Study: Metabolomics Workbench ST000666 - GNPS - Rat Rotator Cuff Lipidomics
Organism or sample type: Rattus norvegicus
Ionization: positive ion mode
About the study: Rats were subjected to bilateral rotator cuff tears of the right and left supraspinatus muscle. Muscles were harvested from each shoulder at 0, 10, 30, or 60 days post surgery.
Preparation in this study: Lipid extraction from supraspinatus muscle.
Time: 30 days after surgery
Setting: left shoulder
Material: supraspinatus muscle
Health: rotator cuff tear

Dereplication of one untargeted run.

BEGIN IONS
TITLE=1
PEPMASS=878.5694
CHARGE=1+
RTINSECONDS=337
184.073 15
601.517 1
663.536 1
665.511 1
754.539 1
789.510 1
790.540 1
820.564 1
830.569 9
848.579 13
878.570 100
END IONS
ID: Level 3: PC 44:12 | C52H80NO8P | [M+H]+.

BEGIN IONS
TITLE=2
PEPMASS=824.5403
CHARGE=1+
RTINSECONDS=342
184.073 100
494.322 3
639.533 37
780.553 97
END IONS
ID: Lipid: PS 39:5 (C45H78NO10P, [M+H]+).

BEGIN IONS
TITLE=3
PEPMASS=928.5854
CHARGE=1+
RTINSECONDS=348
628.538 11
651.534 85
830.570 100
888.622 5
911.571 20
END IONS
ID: Ion formula C49H87NO13P+; adduct and structure open. Class: Glycerophospholipids.

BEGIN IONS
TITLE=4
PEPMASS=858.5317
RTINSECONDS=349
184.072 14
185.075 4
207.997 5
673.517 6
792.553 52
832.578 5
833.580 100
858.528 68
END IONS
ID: Unknown.

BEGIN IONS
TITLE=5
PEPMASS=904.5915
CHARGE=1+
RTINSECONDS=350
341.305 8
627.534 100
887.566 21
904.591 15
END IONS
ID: Assigned ions: 887.566 C47H84O13P+, 627.534 C41H71O4+. Fragments are those of a phosphatidylinositol. Mass fits PI 38:4, C47H83O13P, as [M+NH4]+. Only the total of carbons and double bonds is known.

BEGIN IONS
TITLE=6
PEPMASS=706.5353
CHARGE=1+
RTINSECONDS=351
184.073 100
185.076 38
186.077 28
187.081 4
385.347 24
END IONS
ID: Fragments are those of a phosphatidylcholine. Mass fits PC 30:0, C38H76NO8P, as [M+H]+. Sum composition; the individual chains are not resolved.

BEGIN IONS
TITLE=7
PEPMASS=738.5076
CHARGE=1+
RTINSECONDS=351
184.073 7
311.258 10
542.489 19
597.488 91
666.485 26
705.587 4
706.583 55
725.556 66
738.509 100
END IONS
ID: Fragment formulas: 666.485 C38H69NO6P+, 311.258 C19H35O3+. Ion formula C41H73NO8P+; adduct and structure open. Class: Glycerophospholipids.

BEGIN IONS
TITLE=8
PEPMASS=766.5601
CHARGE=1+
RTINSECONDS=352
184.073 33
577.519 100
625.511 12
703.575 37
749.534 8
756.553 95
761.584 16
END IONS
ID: Assigned ions: 749.534 C40H78O10P+, 577.519 C37H69O4+. PG 34:1, C40H77O10P, [M+NH4]+; phosphatidylglycerol (or its isomer BMP) by its class-specific fragments.

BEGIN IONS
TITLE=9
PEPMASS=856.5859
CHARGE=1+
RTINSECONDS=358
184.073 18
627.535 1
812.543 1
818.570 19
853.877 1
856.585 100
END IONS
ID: Peaks explained: 818.570 C47H81NO8P+, 627.535 C41H71O4+. [M+H]+ of PC 42:9, C50H82NO8P (rule-based lipid annotation). Sum composition; the individual chains are not resolved.

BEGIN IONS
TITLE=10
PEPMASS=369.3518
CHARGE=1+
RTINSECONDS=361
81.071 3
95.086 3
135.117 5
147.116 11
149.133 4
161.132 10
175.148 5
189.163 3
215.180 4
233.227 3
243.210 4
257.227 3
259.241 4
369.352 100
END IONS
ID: Fragments: 175.148 C13H19+, 161.132 C12H17+, 147.116 C11H15+, 135.117 C10H15+. Ion formula C27H45+; adduct and structure open. Class: Steroids and steroid derivatives.

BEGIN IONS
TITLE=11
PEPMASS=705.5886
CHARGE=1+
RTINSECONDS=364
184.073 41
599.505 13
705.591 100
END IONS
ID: Lipid SM 34:0;O2 (C39H81N2O6P, [M+H]+); chains and positions are not fixed.

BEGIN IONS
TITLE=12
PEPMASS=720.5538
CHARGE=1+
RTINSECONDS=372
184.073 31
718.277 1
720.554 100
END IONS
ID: Lipid PC 31:0 (C39H78NO8P, [M+H]+); chains and positions are not fixed.

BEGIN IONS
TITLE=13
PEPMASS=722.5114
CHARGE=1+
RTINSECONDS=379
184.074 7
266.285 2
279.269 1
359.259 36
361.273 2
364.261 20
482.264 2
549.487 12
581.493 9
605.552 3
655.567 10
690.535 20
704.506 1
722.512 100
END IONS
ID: Main product ions: 605.552 C39H73O4+, 549.487 C35H65O4+, 482.264 C25H41NO6P+, 364.261 C18H39NO4P+, 361.273 C23H37O3+, 359.259 C23H35O3+. Ion formula C41H73NO7P+; adduct and structure open. Class: Glycerophospholipids.

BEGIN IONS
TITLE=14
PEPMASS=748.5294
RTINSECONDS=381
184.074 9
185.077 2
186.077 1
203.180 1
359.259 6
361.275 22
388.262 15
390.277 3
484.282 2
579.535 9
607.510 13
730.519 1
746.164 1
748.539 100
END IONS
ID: Unassigned.

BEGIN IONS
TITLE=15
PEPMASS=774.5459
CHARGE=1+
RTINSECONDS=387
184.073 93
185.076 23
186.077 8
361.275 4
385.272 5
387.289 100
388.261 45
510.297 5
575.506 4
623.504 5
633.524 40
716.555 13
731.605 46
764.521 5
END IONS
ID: Assigned ions: 510.297 C27H45NO6P+, 388.261 C20H39NO4P+, 387.289 C25H39O3+, 361.275 C23H37O3+. Ion formula C45H77NO7P+; adduct and structure open. Class: Glycerophospholipids.

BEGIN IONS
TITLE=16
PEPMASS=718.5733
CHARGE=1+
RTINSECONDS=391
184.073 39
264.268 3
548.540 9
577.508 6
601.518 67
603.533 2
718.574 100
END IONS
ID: Fragment formulas: 601.518 C39H69O4+, 548.540 C36H70NO2+, 264.268 C18H34N+. Level 3: PC O-32:1 | C40H80NO7P | [M+H]+.

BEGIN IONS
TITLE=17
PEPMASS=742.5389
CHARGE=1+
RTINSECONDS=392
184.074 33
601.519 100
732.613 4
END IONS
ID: Ion formula C41H77NO8P+; adduct and structure open. Class: Glycerophospholipids.

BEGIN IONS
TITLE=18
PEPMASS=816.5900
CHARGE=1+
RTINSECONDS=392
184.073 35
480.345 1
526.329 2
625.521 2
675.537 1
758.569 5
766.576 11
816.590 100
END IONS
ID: Peaks explained: 766.576 C44H81NO7P+, 625.521 C41H69O4+, 526.329 C28H49NO6P+. Level 3: PC O-40:8 | C48H82NO7P | [M+H]+.

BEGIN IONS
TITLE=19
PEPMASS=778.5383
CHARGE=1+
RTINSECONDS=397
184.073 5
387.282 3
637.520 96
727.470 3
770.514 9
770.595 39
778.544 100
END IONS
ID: [M+H]+ of PE 39:6, C44H76NO8P (rule-based lipid annotation). Only the total of carbons and double bonds is known.

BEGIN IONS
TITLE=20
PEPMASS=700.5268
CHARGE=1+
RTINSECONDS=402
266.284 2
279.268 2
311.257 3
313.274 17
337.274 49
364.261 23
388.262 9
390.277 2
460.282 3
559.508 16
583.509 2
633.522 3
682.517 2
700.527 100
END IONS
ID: Fragments: 559.508 C37H67O3+, 364.261 C18H39NO4P+, 337.274 C21H37O3+, 313.274 C19H37O3+. Ion formula C39H75NO7P+; adduct and structure open.

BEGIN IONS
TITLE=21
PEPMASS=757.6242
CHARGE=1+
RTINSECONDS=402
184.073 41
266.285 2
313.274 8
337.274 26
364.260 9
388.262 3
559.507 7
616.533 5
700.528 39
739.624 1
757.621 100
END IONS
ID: Assigned ions: 364.260 C18H39NO4P+, 337.274 C21H37O3+. Level 3: SM 38:2;O2 | C43H85N2O6P | [M+H]+.

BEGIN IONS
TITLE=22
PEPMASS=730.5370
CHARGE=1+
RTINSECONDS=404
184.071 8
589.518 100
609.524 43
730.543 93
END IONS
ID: Ion formula C40H77NO8P+; adduct and structure open.

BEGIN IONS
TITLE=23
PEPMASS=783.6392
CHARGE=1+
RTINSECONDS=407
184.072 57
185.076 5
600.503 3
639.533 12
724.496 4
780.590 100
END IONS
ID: Fragments are those of a sphingomyelin. Mass fits SM 40:3;O2, C45H87N2O6P, as [M+H]+.

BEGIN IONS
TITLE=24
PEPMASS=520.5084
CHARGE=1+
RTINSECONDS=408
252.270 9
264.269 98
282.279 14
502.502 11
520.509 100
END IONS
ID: Fragments: 282.279 C18H36NO+, 264.269 C18H34N+. Ion formula C34H66NO2+; adduct and structure open. Class: Sphingolipids.

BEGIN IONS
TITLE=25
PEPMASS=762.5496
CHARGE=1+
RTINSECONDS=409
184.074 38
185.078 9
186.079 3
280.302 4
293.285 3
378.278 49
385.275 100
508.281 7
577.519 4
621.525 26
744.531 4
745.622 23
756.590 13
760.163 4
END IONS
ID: Assigned ions: 508.281 C27H43NO6P+, 385.275 C25H37O3+. Ion formula C44H77NO7P+; adduct and structure open. Class: Glycerophospholipids.

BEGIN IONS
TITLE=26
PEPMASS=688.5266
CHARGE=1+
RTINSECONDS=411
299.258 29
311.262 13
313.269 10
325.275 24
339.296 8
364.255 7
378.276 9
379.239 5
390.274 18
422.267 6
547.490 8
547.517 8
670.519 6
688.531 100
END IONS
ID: Peaks explained: 378.276 C19H41NO4P+, 325.275 C20H37O3+, 299.258 C18H35O3+. Ion C38H75NO7P+, likely [M+H]+ of C38H74NO7P; structure open.

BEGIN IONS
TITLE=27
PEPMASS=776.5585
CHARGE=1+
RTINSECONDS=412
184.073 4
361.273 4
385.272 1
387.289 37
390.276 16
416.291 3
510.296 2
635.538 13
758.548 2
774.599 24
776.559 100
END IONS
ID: Peaks explained: 416.291 C22H43NO4P+, 390.276 C20H41NO4P+, 387.289 C25H39O3+, 361.273 C23H37O3+. Ion formula C45H79NO7P+; adduct and structure open.

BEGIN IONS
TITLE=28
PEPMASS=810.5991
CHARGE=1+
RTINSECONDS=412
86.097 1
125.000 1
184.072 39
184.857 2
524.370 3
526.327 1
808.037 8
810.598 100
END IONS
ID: phosphatidylcholine; PC 38:4; C46H84NO8P; [M+H]+.

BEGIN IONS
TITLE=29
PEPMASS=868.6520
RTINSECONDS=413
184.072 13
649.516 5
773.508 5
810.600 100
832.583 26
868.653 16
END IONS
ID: No confident match or formula.

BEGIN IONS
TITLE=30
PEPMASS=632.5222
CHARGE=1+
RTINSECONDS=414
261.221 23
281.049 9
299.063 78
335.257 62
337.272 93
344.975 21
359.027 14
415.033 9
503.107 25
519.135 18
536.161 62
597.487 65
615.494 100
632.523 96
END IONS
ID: Peaks explained: 597.487 C39H65O4+, 337.272 C21H37O3+. [M+NH4]+ of DG 18:2_18:3, C39H66O5 (rule-based lipid annotation). Chain lengths come from the fragments; sn-positions and double-bond positions are open.

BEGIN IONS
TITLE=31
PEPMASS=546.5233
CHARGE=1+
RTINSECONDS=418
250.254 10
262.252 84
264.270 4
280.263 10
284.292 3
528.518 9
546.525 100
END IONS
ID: Peaks explained: 262.252 C18H32N+, 250.254 C17H32N+. Ion formula C36H68NO2+; adduct and structure open. Class: Fatty Acyls.

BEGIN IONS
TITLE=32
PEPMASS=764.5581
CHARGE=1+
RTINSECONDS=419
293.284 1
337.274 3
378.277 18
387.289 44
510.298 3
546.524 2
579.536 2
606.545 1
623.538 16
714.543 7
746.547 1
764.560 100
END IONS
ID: Peaks explained: 714.543 C40H77NO7P+, 387.289 C25H39O3+, 378.277 C19H41NO4P+. Ion C44H79NO7P+, likely [M+H]+ of C44H78NO7P; structure open. Class: Glycerophospholipids.

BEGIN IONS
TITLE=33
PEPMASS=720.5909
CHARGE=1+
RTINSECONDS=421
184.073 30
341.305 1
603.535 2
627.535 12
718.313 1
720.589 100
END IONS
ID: Fragments: 603.535 C39H71O4+, 341.305 C21H41O3+. Lipid: PC O-32:0 (C40H82NO7P, [M+H]+). Sum composition; the individual chains are not resolved.
